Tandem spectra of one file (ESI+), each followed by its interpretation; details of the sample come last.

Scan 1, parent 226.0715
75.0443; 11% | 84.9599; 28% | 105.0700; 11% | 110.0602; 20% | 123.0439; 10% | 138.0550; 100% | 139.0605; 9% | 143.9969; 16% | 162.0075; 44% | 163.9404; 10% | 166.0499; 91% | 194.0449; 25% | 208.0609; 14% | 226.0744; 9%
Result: Likely formula C10H11NO5 ([M+H]+, ion C10H12NO5+). (p = 0.97). Elutes at 158 s.

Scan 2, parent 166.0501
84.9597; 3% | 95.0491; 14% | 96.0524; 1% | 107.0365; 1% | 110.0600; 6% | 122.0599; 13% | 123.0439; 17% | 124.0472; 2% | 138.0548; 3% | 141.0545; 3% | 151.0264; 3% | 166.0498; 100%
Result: Losses: CO (carbon monoxide) to 138.0548. [M+H]+ of C8H7NO3. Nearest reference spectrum Coixol, COc1ccc2[nH]c(=O)oc2c1; the fit is partial, so an isomer is as likely. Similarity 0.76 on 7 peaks. Elutes at 141 s.

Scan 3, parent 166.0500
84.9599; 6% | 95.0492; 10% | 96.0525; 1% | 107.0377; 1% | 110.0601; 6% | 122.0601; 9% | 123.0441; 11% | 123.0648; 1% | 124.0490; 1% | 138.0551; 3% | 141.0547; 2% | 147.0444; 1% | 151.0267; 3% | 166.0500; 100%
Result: Level 3: C8H7NO3 | [M+H]+ | Coixol or isomer | c12cc(OC)ccc1[nH]c(=O)o2. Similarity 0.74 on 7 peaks. Elutes at 123 s.

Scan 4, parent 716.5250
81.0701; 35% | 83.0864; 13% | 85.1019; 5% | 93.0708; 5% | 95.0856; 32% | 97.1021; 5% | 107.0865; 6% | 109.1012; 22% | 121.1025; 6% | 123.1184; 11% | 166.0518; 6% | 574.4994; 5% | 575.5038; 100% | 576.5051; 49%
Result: Assigned ions: 575.5038 C37H67O4+, 95.0856 C7H11+, 81.0701 C6H9+. Lipid: PE 34:2 (C39H74NO8P, [M+H]+). Elutes at 216 s.

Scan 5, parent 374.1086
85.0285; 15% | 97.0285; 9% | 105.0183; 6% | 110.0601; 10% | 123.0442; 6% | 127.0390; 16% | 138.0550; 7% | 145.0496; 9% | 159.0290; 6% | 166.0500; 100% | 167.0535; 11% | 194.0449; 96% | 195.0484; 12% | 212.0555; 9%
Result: The precursor loses C6H10O5 (an anhydrohexose) to 212.0555, C6H12O6 (a hexose) to 194.0449. Formula C15H19NO10, ion [M+H]+. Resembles DIMBOA + O-Hex (COc1ccc2c(c1)OC(OC1OC(CO)C(O)C(O)C1O)C(=O)N2O) but not peak for peak; possibly an isomer. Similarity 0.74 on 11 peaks. Elutes at 125 s.

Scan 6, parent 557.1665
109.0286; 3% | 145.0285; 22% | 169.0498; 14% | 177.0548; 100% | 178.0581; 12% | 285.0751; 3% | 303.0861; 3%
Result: Main product ions: 177.0548 C10H9O3+, 169.0498 C8H9O4+, 145.0285 C9H5O2+. Ion formula C28H29O12+; adduct and structure open. (p = 0.91). Elutes at 234 s.

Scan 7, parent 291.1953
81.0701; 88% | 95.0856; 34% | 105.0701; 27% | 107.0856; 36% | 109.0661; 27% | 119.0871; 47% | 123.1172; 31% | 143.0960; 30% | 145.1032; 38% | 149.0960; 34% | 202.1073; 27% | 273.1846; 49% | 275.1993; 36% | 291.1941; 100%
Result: Ion formula C18H27O3+; adduct and structure open. (p = 1.00). Elutes at 233 s.

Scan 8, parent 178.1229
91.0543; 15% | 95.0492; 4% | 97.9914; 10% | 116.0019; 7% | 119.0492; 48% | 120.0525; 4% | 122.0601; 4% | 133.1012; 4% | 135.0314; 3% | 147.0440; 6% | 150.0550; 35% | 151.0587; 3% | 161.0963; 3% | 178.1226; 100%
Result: Ion formula C11H16NO+; adduct and structure open. (p = 0.96). Elutes at 201 s.

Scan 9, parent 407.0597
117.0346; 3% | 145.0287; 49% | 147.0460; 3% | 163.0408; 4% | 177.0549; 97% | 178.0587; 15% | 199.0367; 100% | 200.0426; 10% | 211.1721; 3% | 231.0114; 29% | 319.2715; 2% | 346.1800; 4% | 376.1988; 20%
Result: Likely formula C16H16O11 ([M+Na]+, ion C16H16NaO11+). (p = 0.98). Elutes at 135 s.
Structure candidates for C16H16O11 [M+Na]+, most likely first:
  2-Feruloylhydroxycitric acid, COc1cc(C=CC(=O)OC(C(=O)O)C(O)(CC(=O)O)C(=O)O)ccc1O 45%
  none of these 55%

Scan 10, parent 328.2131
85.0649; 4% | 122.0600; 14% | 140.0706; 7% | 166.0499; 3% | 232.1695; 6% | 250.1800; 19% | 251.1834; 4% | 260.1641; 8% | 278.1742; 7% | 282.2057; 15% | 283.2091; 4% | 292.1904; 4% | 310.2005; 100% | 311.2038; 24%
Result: Fragment formulas: 310.2005 C17H28NO4+, 282.2057 C16H28NO3+, 250.1800 C15H24NO2+. Ion formula C17H30NO5+; adduct and structure open. (p = 0.99). Elutes at 197 s.

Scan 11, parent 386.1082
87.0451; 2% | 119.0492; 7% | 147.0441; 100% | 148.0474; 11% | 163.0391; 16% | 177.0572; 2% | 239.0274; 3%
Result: Ion formula C16H20NO10+; adduct and structure open. (p = 0.99). Elutes at 139 s.
Structure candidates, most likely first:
  COC(=O)C(O)(CC(=O)O)C(OC(=O)C=Cc1ccc(O)cc1)C(=O)O as [M+NH4]+ 18%
  Nc1ccccc1C(=O)OC1OC(COC(=O)CC(=O)O)C(O)C(O)C1O as [M+H]+ (in silico) 13%
  none of these 69%

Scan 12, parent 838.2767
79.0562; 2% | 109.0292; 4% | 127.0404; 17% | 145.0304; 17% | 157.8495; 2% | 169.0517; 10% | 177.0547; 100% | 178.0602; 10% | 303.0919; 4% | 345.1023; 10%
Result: [M+NH4]+ of C38H44O20: Smiglaside C (Not validated), COc1cc(C=CC(=O)OCC2OC(CO)(OC3OC(COC(C)=O)C(OC(C)=O)C(O)C3OC(C)=O)C(OC(=O)C=Cc3ccc(O)c(OC)c3)C2O)ccc1O, or an isomer much like it. (p = 0.96). Elutes at 236 s.
Structure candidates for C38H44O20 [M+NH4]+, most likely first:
  Smiglaside C (Not validated), COc1cc(C=CC(=O)OCC2OC(CO)(OC3OC(COC(C)=O)C(OC(C)=O)C(O)C3OC(C)=O)C(OC(=O)C=Cc3ccc(O)c(OC)c3)C2O)ccc1O 34%
  COc1cc(C=CC(=O)OCC2OC(COC(C)=O)(OC3OC(COC(C)=O)C(O)C(O)C3O)C(OC(=O)C=Cc3ccc(O)c(OC)c3)C2OC(C)=O)ccc1O 3%
  none of these 63%

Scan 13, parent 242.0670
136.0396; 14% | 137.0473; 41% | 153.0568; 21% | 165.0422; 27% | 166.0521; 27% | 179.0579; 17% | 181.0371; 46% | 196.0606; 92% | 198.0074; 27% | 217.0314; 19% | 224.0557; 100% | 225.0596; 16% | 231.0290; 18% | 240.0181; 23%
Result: Likely formula C10H11NO6 ([M+H]+, ion C10H12NO6+). (p = 0.94). Elutes at 127 s.

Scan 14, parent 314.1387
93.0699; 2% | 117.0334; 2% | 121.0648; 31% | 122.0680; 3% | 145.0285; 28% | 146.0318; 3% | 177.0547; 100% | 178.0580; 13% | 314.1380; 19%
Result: Marker ions: 177.0547 feruloyl acylium. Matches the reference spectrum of feruloyltyramine. Formula C18H19NO4, ion [M+H]+, structure COc1cc(C=CC(=O)NCCc2ccc(O)cc2)ccc1O. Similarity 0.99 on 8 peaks. Elutes at 188 s.

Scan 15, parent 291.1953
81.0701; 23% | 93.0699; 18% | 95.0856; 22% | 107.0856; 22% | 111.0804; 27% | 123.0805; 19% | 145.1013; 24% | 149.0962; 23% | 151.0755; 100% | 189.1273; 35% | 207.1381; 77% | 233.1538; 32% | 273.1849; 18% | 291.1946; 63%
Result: Assigned ions: 233.1538 C15H21O2+, 207.1381 C13H19O2+, 189.1273 C13H17O+, 151.0755 C9H11O2+. Ion formula C18H27O3+; adduct and structure open. (p = 0.99). Elutes at 239 s.

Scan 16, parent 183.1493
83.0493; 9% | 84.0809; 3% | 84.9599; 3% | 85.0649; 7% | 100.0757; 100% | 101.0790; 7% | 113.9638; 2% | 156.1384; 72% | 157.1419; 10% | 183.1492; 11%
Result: Likely formula C10H18N2O ([M+H]+, ion C10H19N2O+). (p = 0.98). Elutes at 172 s.

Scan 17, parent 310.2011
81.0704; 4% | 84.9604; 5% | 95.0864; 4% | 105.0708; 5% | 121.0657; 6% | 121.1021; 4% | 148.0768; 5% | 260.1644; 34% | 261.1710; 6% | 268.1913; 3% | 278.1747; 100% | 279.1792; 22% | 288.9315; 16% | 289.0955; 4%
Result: Assigned ions: 278.1747 C16H24NO3+, 260.1644 C16H22NO2+, 148.0768 C9H10NO+, 121.1021 C9H13+, 121.0657 C8H9O+, 105.0708 C8H9+. Likely formula C17H27NO4 ([M+H]+, ion C17H28NO4+). (p = 0.93). Elutes at 182 s.
Structure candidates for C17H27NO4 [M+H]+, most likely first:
  CCCCCCN=CC1=C(O)C(C(=O)OC)C(C)(C)CC1=O 19%
  CCCCCCC1C(C(=O)OC)=C(C)N=C(C)C1C(=O)OC 5%
  none of these 76%

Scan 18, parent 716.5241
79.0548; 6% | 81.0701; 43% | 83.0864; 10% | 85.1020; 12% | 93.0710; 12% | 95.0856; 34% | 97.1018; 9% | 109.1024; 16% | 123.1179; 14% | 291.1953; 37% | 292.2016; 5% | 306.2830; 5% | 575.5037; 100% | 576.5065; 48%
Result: Fragment formulas: 575.5037 C37H67O4+, 291.1953 C18H27O3+, 123.1179 C9H15+, 95.0856 C7H11+, 85.1020 C6H13+, 81.0701 C6H9+. Fragments are those of a phosphatidylethanolamine. Mass fits PE 34:2, C39H74NO8P, as [M+H]+. Only the total of carbons and double bonds is known. Elutes at 235 s.

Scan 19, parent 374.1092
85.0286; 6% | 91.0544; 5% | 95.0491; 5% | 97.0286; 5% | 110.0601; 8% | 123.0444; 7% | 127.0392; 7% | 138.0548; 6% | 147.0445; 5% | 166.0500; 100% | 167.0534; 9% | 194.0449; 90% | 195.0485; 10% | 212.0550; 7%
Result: The precursor loses C6H10O5 (an anhydrohexose) to 212.0550, C6H12O6 (a hexose) to 194.0449. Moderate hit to DIMBOA + O-Hex, COc1ccc2c(c1)OC(OC1OC(CO)C(O)C(O)C1O)C(=O)N2O; C15H19NO10 as [M+H]+. The formula is firmer than the structure. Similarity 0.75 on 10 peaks. Elutes at 131 s.

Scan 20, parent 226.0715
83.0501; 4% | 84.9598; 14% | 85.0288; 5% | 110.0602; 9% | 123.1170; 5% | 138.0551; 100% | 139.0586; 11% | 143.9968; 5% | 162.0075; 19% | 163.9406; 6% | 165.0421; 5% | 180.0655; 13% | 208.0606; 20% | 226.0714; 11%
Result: Likely formula C10H11NO5 ([M+H]+, ion C10H12NO5+). (p = 0.95). Elutes at 134 s.

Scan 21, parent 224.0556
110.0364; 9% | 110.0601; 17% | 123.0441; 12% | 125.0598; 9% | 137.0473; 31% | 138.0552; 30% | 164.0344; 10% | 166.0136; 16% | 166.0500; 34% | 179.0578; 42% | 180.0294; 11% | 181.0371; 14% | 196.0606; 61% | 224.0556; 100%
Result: Ion formula C10H10NO5+; adduct and structure open. (p = 0.99). Elutes at 124 s.

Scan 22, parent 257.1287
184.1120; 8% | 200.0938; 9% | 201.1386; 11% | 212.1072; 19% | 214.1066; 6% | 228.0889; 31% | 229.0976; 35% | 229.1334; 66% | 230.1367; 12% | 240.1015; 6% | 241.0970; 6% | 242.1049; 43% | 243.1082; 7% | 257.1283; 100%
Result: Peaks explained: 240.1015 C15H14NO2+, 229.1334 C14H17N2O+, 229.0976 C13H13N2O2+, 212.1072 C14H14NO+, 201.1386 C13H17N2+, 184.1120 C13H14N+. Ion formula C15H17N2O2+; adduct and structure open. (p = 1.00). Elutes at 218 s.

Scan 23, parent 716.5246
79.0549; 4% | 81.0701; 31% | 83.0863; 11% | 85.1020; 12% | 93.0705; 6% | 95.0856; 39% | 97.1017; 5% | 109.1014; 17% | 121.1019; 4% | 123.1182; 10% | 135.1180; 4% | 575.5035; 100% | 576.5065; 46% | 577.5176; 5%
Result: Level 3: PE 34:2 | C39H74NO8P | [M+H]+. Elutes at 222 s.

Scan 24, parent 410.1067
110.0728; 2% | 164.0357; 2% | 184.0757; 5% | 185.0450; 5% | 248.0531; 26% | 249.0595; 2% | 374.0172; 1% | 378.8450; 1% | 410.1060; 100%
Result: Likely formula C16H21NO10 ([M+Na]+, ion C16H21NNaO10+). (p = 0.93). Elutes at 133 s.

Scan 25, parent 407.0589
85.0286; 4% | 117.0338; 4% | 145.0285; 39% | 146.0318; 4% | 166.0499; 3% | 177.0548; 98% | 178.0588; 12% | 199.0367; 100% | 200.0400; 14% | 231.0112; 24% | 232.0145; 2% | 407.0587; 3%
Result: Likely formula C16H16O11 ([M+Na]+, ion C16H16NaO11+). (p = 0.99). Elutes at 126 s.
Structure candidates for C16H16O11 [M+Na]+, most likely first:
  2-Feruloylhydroxycitric acid, COc1cc(C=CC(=O)OC(C(=O)O)C(O)(CC(=O)O)C(=O)O)ccc1O 45%
  none of these 55%

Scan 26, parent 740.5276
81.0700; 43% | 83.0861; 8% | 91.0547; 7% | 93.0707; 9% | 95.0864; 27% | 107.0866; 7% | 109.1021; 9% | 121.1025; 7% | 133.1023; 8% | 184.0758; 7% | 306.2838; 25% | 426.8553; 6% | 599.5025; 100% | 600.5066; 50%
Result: Ion formula C41H75NO8P+; adduct and structure open. (p = 0.97). Elutes at 206 s.

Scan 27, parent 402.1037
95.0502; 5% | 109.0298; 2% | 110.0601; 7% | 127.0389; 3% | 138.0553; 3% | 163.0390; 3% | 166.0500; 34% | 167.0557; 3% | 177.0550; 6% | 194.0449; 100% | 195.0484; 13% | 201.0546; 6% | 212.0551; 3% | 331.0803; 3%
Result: Fragment formulas: 201.0546 C12H9O3+, 194.0449 C9H8NO4+, 177.0550 C10H9O3+, 166.0500 C8H8NO3+, 110.0601 C6H8NO+, 95.0502 C6H7O+. Likely formula C16H19NO11 ([M+H]+, ion C16H20NO11+). (p = 0.99). Elutes at 147 s.

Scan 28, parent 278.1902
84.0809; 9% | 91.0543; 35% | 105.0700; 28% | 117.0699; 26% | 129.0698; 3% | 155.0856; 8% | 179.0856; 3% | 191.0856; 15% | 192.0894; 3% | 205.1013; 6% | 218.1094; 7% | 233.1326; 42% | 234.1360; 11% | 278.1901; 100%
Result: Putatively Amitriptyline (C20H23N, [M+H]+): CN(C)CCC=C1c2ccccc2CCc2ccccc21. Elutes at 227 s.

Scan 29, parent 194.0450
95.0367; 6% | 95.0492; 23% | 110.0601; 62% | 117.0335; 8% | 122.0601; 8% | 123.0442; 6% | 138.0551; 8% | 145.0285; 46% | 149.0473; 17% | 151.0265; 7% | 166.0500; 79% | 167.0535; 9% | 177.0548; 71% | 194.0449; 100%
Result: Ion formula C9H8NO4+; adduct and structure open. Possibly formed in the source. (p = 1.00). Elutes at 123 s.

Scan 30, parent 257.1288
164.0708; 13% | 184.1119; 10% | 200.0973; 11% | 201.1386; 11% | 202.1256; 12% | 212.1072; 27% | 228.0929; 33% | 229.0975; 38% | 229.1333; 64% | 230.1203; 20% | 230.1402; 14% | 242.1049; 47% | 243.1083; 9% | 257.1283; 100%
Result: Ion formula C15H17N2O2+; adduct and structure open. (p = 1.00). Elutes at 193 s.

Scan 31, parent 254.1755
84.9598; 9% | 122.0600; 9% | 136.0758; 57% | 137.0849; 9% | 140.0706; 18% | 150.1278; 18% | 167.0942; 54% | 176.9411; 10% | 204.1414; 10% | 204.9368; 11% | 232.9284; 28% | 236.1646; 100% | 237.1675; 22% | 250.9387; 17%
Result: Ion formula C14H24NO3+; adduct and structure open. Another ion of the same compound would help confirm this. (p = 0.96). Elutes at 209 s.

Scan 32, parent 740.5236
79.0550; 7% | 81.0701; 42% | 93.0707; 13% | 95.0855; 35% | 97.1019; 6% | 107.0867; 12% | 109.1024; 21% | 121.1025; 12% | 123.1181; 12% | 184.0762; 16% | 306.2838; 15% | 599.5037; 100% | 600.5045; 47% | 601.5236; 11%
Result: Main product ions: 601.5236 C39H69O4+, 599.5037 C39H67O4+, 184.0762 C12H10NO+, 95.0855 C7H11+, 93.0707 C7H9+, 81.0701 C6H9+. Ion formula C41H75NO8P+; adduct and structure open. Likely class: Glycerophospholipids. (p = 0.97). Elutes at 215 s.

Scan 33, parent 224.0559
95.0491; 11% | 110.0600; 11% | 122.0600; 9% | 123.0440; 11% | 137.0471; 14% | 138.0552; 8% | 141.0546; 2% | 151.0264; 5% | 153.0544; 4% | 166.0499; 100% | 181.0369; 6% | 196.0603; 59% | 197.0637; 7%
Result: Ion formula C10H10NO5+; adduct and structure open. (p = 0.99). Elutes at 140 s.

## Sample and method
Source: Zea mays
Mass spectrometer: Q-Exactive
Preparation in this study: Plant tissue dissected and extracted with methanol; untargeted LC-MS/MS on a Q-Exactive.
Extract: methanol
Material: corn plant tissue
Treatment: untreated control
Data set: Corn-Bacillus Interaction V
Keywords: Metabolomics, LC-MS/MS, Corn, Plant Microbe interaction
